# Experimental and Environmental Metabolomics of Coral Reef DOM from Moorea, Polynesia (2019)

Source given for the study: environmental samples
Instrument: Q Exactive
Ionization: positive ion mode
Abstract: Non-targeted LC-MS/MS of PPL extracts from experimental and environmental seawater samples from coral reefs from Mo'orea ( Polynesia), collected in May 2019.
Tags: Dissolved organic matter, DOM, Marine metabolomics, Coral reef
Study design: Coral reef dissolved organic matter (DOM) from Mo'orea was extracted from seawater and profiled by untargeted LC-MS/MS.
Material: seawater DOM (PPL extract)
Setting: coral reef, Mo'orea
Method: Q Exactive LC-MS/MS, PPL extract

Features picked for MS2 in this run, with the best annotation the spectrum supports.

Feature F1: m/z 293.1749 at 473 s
[93.0699 [30] (C7H9+) | 99.0441 [100] (C5H7O2+) | 109.0648 [35] (C7H9O+) | 111.0804 [56] (C7H11O+) | 123.0804 [29] | 133.1012 [27] | 135.0804 [68] | 147.0805 [61] (C10H11O+) | 157.1012 [39] (C12H13+) | 159.1169 [26] (C12H15+) | 165.0911 [31] | 175.1118 [33] (C12H15O+) | 183.1019 [25] (C10H15O3+) | 215.1432 [29] (C15H19O+) | 217.1043 [49] | 217.1226 [40] (C14H17O2+) | 257.1536 [39] (C17H21O2+) | 275.1641 [66] (C17H23O3+)]
Annotation: Composition C17H25O4+; not identified further. (p = 1.00)

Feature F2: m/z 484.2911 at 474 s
[99.0441 [7] (C5H7O2+) | 121.1013 [3] | 123.0805 [5] | 125.0598 [6] | 149.0963 [3] | 165.0912 [11] | 167.1068 [7] | 183.1017 [32] (C10H15O3+) | 189.1274 [3] | 191.1067 [4] | 197.1172 [3] | 207.1382 [4] | 209.1174 [39] (C12H17O3+) | 231.1382 [5] (C15H19O2+) | 249.1488 [20] (C15H21O3+) | 267.1593 [100] (C15H23O4+) | 431.2435 [3] | 449.2561 [3]]
Annotation: C25H42NO8+; most likely C25H38O8 as [M+NH4]+. No structure assigned. (p = 0.94)

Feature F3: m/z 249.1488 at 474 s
[99.0442 [41] (C5H7O2+) | 107.0856 [32] (C8H11+) | 109.0649 [22] (C7H9O+) | 135.0806 [23] | 145.1013 [24] | 149.0963 [19] | 171.1170 [44] (C13H15+) | 173.0963 [26] (C12H13O+) | 177.0735 [23] | 185.1327 [46] (C14H17+) | 189.1276 [45] (C13H17O+) | 191.1068 [44] (C12H15O2+) | 193.0684 [25] | 200.1561 [99] | 203.1432 [26] (C14H19O+) | 213.1276 [24] (C15H17O+) | 231.1384 [100] (C15H19O2+) | 249.1492 [66] (precursor)]
Annotation: Composition C15H21O3+; not identified further. (p = 1.00)

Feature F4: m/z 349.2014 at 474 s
[85.0649 [39] (C5H9O+) | 93.0699 [33] (C7H9+) | 99.0441 [58] (C5H7O2+) | 107.0856 [30] (C8H11+) | 109.0649 [42] (C7H9O+) | 123.0805 [40] | 125.0598 [30] | 135.0805 [34] | 145.1012 [28] | 149.0963 [34] | 165.0911 [62] | 167.1068 [30] | 183.1018 [100] (C10H15O3+) | 209.1169 [32] (C12H17O3+) | 221.1173 [30] (C13H17O3+) | 313.1798 [33] (C20H25O3+) | 331.1905 [57] (C20H27O4+) | 349.2017 [43] (precursor)]
Annotation: Composition C20H29O5+; not identified further. (p = 0.99)

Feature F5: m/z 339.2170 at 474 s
[85.0649 [61] (C5H9O+) | 93.0700 [48] (C7H9+) | 95.0856 [53] (C7H11+) | 99.0441 [85] (C5H7O2+) | 107.0856 [48] (C8H11+) | 109.0649 [100] (C7H9O+) | 111.0805 [45] (C7H11O+) | 119.0856 [44] (C9H11+) | 121.1012 [41] | 123.0805 [48] | 125.0598 [37] | 133.1013 [57] | 147.1169 [46] (C11H15+) | 151.1118 [43] | 159.1170 [37] (C12H15+) | 175.1119 [40] (C12H15O+) | 303.1964 [46] (C19H27O3+) | 321.2072 [44] (C19H29O4+)]
Annotation: Composition C19H31O5+; not identified further. (p = 1.00)

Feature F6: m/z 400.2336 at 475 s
[85.0649 [40] (C5H9O+) | 95.0492 [34] (C6H7O+) | 99.0441 [88] (C5H7O2+) | 109.0649 [40] (C7H9O+) | 111.0805 [40] (C7H11O+) | 121.1012 [64] | 123.0805 [41] | 127.0754 [32] | 153.0911 [100] | 165.0912 [48] | 167.1068 [57] | 171.1015 [40] (C9H15O3+) | 183.1018 [96] (C10H15O3+) | 209.1172 [72] (C12H17O3+) | 249.1486 [63] (C15H21O3+) | 267.1593 [93] (C15H23O4+) | 333.2064 [36] | 365.2330 [38]]
Annotation: C20H34NO7+; most likely C20H30O7 as [M+NH4]+. No structure assigned. (p = 0.93)

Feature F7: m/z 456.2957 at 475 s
[93.0699 [39] (C7H9+) | 95.0492 [44] (C6H7O+) | 99.0441 [79] (C5H7O2+) | 107.0856 [37] (C8H11+) | 109.0649 [60] (C7H9O+) | 111.0805 [37] (C7H11O+) | 123.0804 [44] | 125.0598 [45] | 149.0963 [39] | 151.0755 [37] (C9H11O2+) | 153.0911 [48] | 165.0912 [60] | 167.1068 [58] | 183.1018 [100] (C10H15O3+) | 209.1172 [87] (C12H17O3+) | 267.1590 [44] (C15H23O4+) | 385.2387 [43] (C24H33O4+) | 403.2483 [78] (C24H35O5+)]
Annotation: Composition C24H42NO7+; not identified further. (p = 0.91)

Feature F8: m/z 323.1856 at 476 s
[95.0856 [31] (C7H11+) | 99.0441 [40] (C5H7O2+) | 107.0855 [30] (C8H11+) | 109.0648 [39] (C7H9O+) | 111.0805 [38] (C7H11O+) | 119.0856 [30] (C9H11+) | 121.1012 [34] | 130.1591 [54] | 131.1626 [37] | 133.1012 [32] | 147.1169 [30] (C11H15+) | 175.1118 [46] (C12H15O+) | 176.1152 [46] | 183.1019 [33] (C10H15O3+) | 193.1224 [51] (C12H17O2+) | 194.1257 [58] | 287.1649 [42] (C18H23O3+) | 305.1756 [100] (C18H25O4+)]
Annotation: Composition C18H27O5+; not identified further. (p = 1.00)

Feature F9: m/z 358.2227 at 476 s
[99.0441 [53] (C5H7O2+) | 109.0648 [32] (C7H9O+) | 111.0805 [17] (C7H11O+) | 123.0804 [19] | 127.0754 [34] | 137.0961 [15] | 165.0911 [19] | 167.1068 [17] | 183.1017 [26] (C10H15O3+) | 191.1067 [68] (C12H15O2+) | 205.1224 [59] | 223.1330 [100] (C13H19O3+) | 231.1381 [20] (C15H19O2+) | 249.1487 [27] (C15H21O3+) | 273.1487 [46] (C17H21O3+) | 291.1593 [93] (C17H23O4+) | 309.1699 [56] (C17H25O5+) | 323.1849 [18] (C18H27O5+)]
Annotation: C18H32NO6+; most likely C18H28O6 as [M+NH4]+. No structure assigned. (p = 0.98)

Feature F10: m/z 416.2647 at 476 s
[85.0649 [98] (C5H9O+) | 99.0441 [100] (C5H7O2+) | 107.0856 [25] (C8H11+) | 109.0649 [39] (C7H9O+) | 113.0598 [36] (C6H9O2+) | 121.1013 [30] | 123.0805 [35] | 149.0962 [31] | 151.1118 [30] | 165.0912 [27] | 167.1068 [79] | 175.1119 [40] (C12H15O+) | 183.1018 [51] (C10H15O3+) | 233.1538 [64] | 251.1644 [52] (C15H23O3+) | 331.1906 [48] (C20H27O4+) | 349.2014 [60] (C20H29O5+) | 367.2126 [28] (C20H31O6+)]
Annotation: C21H38NO7+; most likely C21H34O7 as [M+NH4]+. No structure assigned. (p = 0.95)

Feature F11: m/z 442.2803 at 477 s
[85.0649 [43] (C5H9O+) | 95.0492 [46] (C6H7O+) | 95.0856 [41] (C7H11+) | 97.0649 [42] (C6H9O+) | 99.0441 [78] (C5H7O2+) | 107.0856 [41] (C8H11+) | 109.0649 [63] (C7H9O+) | 123.0805 [44] | 125.0598 [43] | 139.0754 [42] | 149.0963 [43] | 153.0911 [50] | 165.0912 [61] | 167.1068 [84] | 183.1018 [100] (C10H15O3+) | 225.1483 [51] (C13H21O3+) | 389.2340 [65] | 407.2463 [78]]
Annotation: C23H40NO7+; most likely C23H36O7 as [M+NH4]+. No structure assigned. (p = 0.94)

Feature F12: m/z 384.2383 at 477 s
[99.0441 [12] (C5H7O2+) | 109.0648 [7] (C7H9O+) | 119.0492 [38] (C8H7O+) | 120.0525 [18] | 123.0804 [7] | 149.0962 [5] | 165.0910 [13] | 167.1067 [9] | 183.1016 [23] (C10H15O3+) | 192.1383 [100] (C12H18NO+) | 193.1416 [98] | 205.1223 [12] (C13H17O2+) | 209.1171 [8] (C12H17O3+) | 223.1329 [13] (C13H19O3+) | 267.1590 [20] (C15H23O4+) | 331.1904 [12] (C20H27O4+) | 349.2012 [19] (C20H29O5+) | 367.2122 [7] (C20H31O6+)]
Annotation: Composition C20H34NO6+; not identified further. This ion alone may not settle the call. (p = 0.95)

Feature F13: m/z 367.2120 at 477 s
[85.0649 [56] (C5H9O+) | 93.0700 [36] (C7H9+) | 95.0492 [33] (C6H7O+) | 95.0856 [35] (C7H11+) | 99.0441 [100] (C5H7O2+) | 107.0856 [38] (C8H11+) | 109.0649 [52] (C7H9O+) | 111.0805 [40] (C7H11O+) | 123.0805 [41] | 135.0805 [36] | 149.0962 [34] | 165.0912 [41] | 167.1069 [41] | 183.1018 [61] (C10H15O3+) | 205.1225 [48] (C13H17O2+) | 209.1171 [32] (C12H17O3+) | 331.1913 [37] (C20H27O4+) | 349.2021 [41] (C20H29O5+)]
Annotation: Composition C20H31O6+; not identified further. (p = 0.97)

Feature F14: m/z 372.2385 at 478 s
[99.0441 [19] (C5H7O2+) | 107.0856 [18] (C8H11+) | 111.0805 [22] (C7H11O+) | 121.1012 [18] | 139.0754 [26] | 149.0962 [20] | 151.1118 [22] | 159.1169 [18] (C12H15+) | 167.1068 [33] | 177.1275 [25] (C12H17O+) | 179.1067 [33] (C11H15O2+) | 183.1018 [24] (C10H15O3+) | 279.1594 [18] (C16H23O4+) | 287.1644 [24] (C18H23O3+) | 305.1748 [53] (C18H25O4+) | 319.1900 [18] (C19H27O4+) | 323.1855 [100] (C18H27O5+) | 337.2004 [23] (C19H29O5+)]
Annotation: Composition C19H34NO6+; not identified further. (p = 1.00)

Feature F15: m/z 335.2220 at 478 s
[85.0649 [69] (C5H9O+) | 93.0700 [65] (C7H9+) | 95.0856 [59] (C7H11+) | 99.0441 [100] (C5H7O2+) | 107.0856 [66] (C8H11+) | 109.0649 [76] (C7H9O+) | 119.0856 [57] (C9H11+) | 123.0805 [85] | 125.0962 [52] | 133.1013 [60] | 135.0805 [51] | 145.1013 [49] | 149.0963 [59] | 159.1170 [50] (C12H15+) | 189.1275 [49] (C13H17O+) | 299.2012 [50] (C20H27O2+) | 317.1748 [60] | 317.2120 [64] (C20H29O3+)]
Annotation: Composition C20H31O4+; not identified further. (p = 1.00)

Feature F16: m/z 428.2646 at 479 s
[93.0700 [25] (C7H9+) | 95.0492 [26] (C6H7O+) | 95.0856 [29] (C7H11+) | 99.0441 [62] (C5H7O2+) | 107.0856 [25] (C8H11+) | 109.0649 [44] (C7H9O+) | 111.0805 [24] (C7H11O+) | 123.0805 [39] | 125.0598 [29] | 141.0911 [27] (C8H13O2+) | 153.0911 [39] | 165.0912 [55] | 167.1068 [64] | 183.1018 [100] (C10H15O3+) | 211.1326 [29] (C12H19O3+) | 233.1538 [27] (C15H21O2+) | 251.1643 [45] (C15H23O3+) | 393.2272 [24] (C22H33O6+)]
Annotation: Composition C22H38NO7+; not identified further. (p = 0.99)

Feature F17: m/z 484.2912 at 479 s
[99.0441 [7] (C5H7O2+) | 109.0648 [4] | 121.1012 [4] | 123.0805 [4] | 125.0598 [4] | 149.0962 [4] | 165.0912 [6] | 167.1068 [8] | 183.1017 [13] (C10H15O3+) | 189.1275 [4] (C13H17O+) | 191.1068 [5] (C12H15O2+) | 197.1171 [4] | 207.1380 [5] (C13H19O2+) | 209.1173 [38] (C12H17O3+) | 231.1381 [7] (C15H19O2+) | 249.1487 [26] (C15H21O3+) | 267.1593 [100] (C15H23O4+) | 431.2430 [4]]
Annotation: C25H42NO8+; most likely C25H38O8 as [M+NH4]+. No structure assigned. (p = 0.94)

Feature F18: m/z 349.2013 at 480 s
[85.0649 [29] (C5H9O+) | 93.0700 [26] (C7H9+) | 95.0856 [23] (C7H11+) | 99.0441 [46] (C5H7O2+) | 107.0856 [23] (C8H11+) | 109.0649 [29] (C7H9O+) | 123.0805 [33] | 125.0597 [25] | 135.0805 [25] | 145.1013 [33] | 149.0962 [26] | 165.0912 [64] | 167.1067 [27] | 183.1018 [100] (C10H15O3+) | 203.1432 [26] (C14H19O+) | 313.1801 [31] (C20H25O3+) | 331.1905 [49] (C20H27O4+) | 349.2013 [36] (precursor)]
Annotation: Composition C20H29O5+; not identified further. (p = 0.99)

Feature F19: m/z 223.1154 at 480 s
[148.0342 [4] | 151.0577 [17] (C9H11S+) | 157.1013 [9] (C12H13+) | 162.0499 [6] | 163.0577 [100] (C10H11S+) | 172.1247 [46] (C13H16+•) | 176.0655 [12] (C11H12S+•) | 177.0733 [66] (C11H13S+) | 205.1047 [21] (C13H17S+) | 223.1152 [66] (precursor)]
Annotation: Composition C13H19OS+; not identified further. Likely class: Thiophenols. (p = 1.00)

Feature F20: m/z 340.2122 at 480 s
[121.1012 [4] | 133.1011 [5] | 139.0753 [6] | 149.0962 [6] | 161.0961 [8] (C11H13O+) | 165.0910 [4] | 167.1067 [8] | 179.1066 [5] (C11H15O2+) | 183.1017 [5] (C10H15O3+) | 227.1431 [5] (C16H19O+) | 241.1586 [6] (C17H21O+) | 245.1536 [10] (C16H21O2+) | 259.1693 [9] (C17H23O2+) | 263.1643 [7] (C16H23O3+) | 269.1537 [12] (C18H21O2+) | 287.1642 [33] (C18H23O3+) | 305.1747 [100] (C18H25O4+) | 323.1853 [33] (C18H27O5+)]
Annotation: C18H30NO5+; most likely C18H26O5 as [M+NH4]+. No structure assigned. (p = 0.99)

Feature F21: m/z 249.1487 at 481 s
[121.0648 [4] | 145.1012 [4] | 161.0962 [4] | 173.0962 [100] (C12H13O+) | 189.1274 [3] | 213.1274 [23] (C15H17O+) | 231.1380 [15] (C15H19O2+) | 249.1488 [4] (precursor)]
Annotation: Composition C15H21O3+; not identified further. (p = 1.00)

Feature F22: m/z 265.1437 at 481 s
[81.0701 [11] (C6H9+) | 93.0700 [22] (C7H9+) | 99.0441 [42] (C5H7O2+) | 107.0856 [14] (C8H11+) | 109.0649 [12] (C7H9O+) | 119.0856 [15] (C9H11+) | 121.1012 [100] | 123.0804 [10] | 147.0805 [15] (C10H11O+) | 149.0962 [12] | 161.0962 [20] (C11H13O+) | 189.0911 [18] (C12H13O2+) | 205.1225 [14] (C13H17O2+) | 207.1017 [77] (C12H15O3+) | 229.1587 [12] | 247.1330 [17] (C15H19O3+) | 247.1694 [24] | 265.1436 [16] (precursor)]
Annotation: Composition C15H21O4+; not identified further. (p = 1.00)

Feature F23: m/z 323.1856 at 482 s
[93.0700 [10] (C7H9+) | 95.0856 [10] (C7H11+) | 99.0441 [13] (C5H7O2+) | 107.0856 [11] (C8H11+) | 109.0649 [13] (C7H9O+) | 111.0805 [17] (C7H11O+) | 123.0805 [10] | 133.1012 [11] | 139.0754 [12] | 149.0962 [13] | 161.0962 [12] (C11H13O+) | 165.0911 [11] | 167.1068 [11] | 263.1643 [12] (C16H23O3+) | 269.1540 [13] (C18H21O2+) | 287.1646 [29] (C18H23O3+) | 305.1751 [100] (C18H25O4+) | 323.1866 [14] (precursor)]
Annotation: Composition C18H27O5+; not identified further. (p = 0.99)

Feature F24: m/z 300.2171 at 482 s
[81.0700 [3] | 93.0699 [7] (C7H9+) | 101.0597 [10] (C5H9O2+) | 105.0699 [3] | 107.0855 [3] | 109.1012 [5] (C8H13+) | 119.0856 [3] | 121.1012 [100] | 129.0546 [3] | 139.0753 [6] | 147.1168 [3] | 167.1067 [8] | 185.1174 [5] (C10H17O3+) | 211.1481 [5] (C16H19+) | 229.1589 [10] (C16H21O+) | 247.1694 [53] (C16H23O2+) | 265.1798 [25] (C16H25O3+) | 283.1902 [11] (C16H27O4+)]
Annotation: C16H30NO4+; most likely C16H26O4 as [M+NH4]+. No structure assigned. (p = 0.99)

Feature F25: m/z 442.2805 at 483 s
[93.0699 [38] (C7H9+) | 95.0492 [49] (C6H7O+) | 95.0855 [39] (C7H11+) | 99.0441 [78] (C5H7O2+) | 107.0855 [38] (C8H11+) | 109.0649 [57] (C7H9O+) | 111.0805 [41] (C7H11O+) | 123.0805 [50] | 125.0598 [48] | 139.0754 [38] | 149.0962 [41] | 153.0910 [49] | 165.0911 [61] | 167.1068 [67] | 183.1017 [100] (C10H15O3+) | 225.1481 [43] (C13H21O3+) | 389.2337 [69] (C23H33O5+) | 407.2460 [82]]
Annotation: C23H40NO7+; most likely C23H36O7 as [M+NH4]+. No structure assigned. (p = 0.94)

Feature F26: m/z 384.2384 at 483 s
[99.0441 [49] (C5H7O2+) | 109.0648 [23] (C7H9O+) | 135.0804 [16] | 139.0754 [16] | 149.0962 [15] | 165.0911 [17] | 167.1067 [31] | 183.1017 [29] (C10H15O3+) | 193.1224 [18] (C12H17O2+) | 195.1016 [17] (C11H15O3+) | 205.1224 [79] (C13H17O2+) | 209.1171 [20] (C12H17O3+) | 211.1326 [16] (C12H19O3+) | 223.1329 [93] (C13H19O3+) | 267.1590 [51] (C15H23O4+) | 331.1905 [49] (C20H27O4+) | 349.2012 [100] (C20H29O5+) | 367.2119 [46] (C20H31O6+)]
Annotation: C20H34NO6+; most likely C20H30O6 as [M+NH4]+. No structure assigned. (p = 0.98)

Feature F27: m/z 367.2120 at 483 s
[85.0649 [43] (C5H9O+) | 93.0700 [36] (C7H9+) | 95.0492 [33] (C6H7O+) | 95.0856 [33] (C7H11+) | 99.0441 [100] (C5H7O2+) | 107.0856 [35] (C8H11+) | 109.0649 [54] (C7H9O+) | 111.0805 [36] (C7H11O+) | 123.0805 [44] | 135.0805 [36] | 149.0963 [33] | 165.0912 [38] | 167.1068 [42] | 183.1018 [41] (C10H15O3+) | 205.1225 [64] (C13H17O2+) | 223.1329 [54] (C13H19O3+) | 331.1913 [44] (C20H27O4+) | 349.2016 [52] (C20H29O5+)]
Annotation: Composition C20H31O6+; not identified further. (p = 0.97)

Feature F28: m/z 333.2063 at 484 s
[85.0649 [100] (C5H9O+) | 93.0700 [29] (C7H9+) | 95.0855 [28] (C7H11+) | 99.0441 [50] (C5H7O2+) | 107.0856 [29] (C8H11+) | 109.0649 [43] (C7H9O+) | 123.0805 [38] | 125.0962 [29] | 133.1012 [26] | 135.0805 [30] | 145.1013 [33] | 149.0962 [31] | 159.1170 [32] (C12H15+) | 187.1119 [26] (C13H15O+) | 205.1225 [32] (C13H17O2+) | 297.1855 [25] (C20H25O2+) | 315.1963 [49] (C20H27O3+) | 333.2068 [54] (precursor)]
Annotation: Composition C20H29O4+; not identified further. (p = 1.00)

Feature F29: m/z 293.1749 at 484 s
[93.0699 [52] (C7H9+) | 95.0855 [51] (C7H11+) | 99.0441 [52] (C5H7O2+) | 107.0856 [44] (C8H11+) | 109.0649 [52] (C7H9O+) | 119.0856 [40] (C9H11+) | 123.0805 [57] | 133.1012 [37] | 135.0805 [40] | 147.1169 [73] (C11H15+) | 159.0806 [40] (C11H11O+) | 165.0911 [77] | 175.1118 [42] (C12H15O+) | 183.1018 [100] (C10H15O3+) | 217.1226 [66] (C14H17O2+) | 257.1548 [46] (C17H21O2+) | 275.1656 [87] | 293.1763 [63] (precursor)]
Annotation: Composition C17H25O4+; not identified further. (p = 1.00)
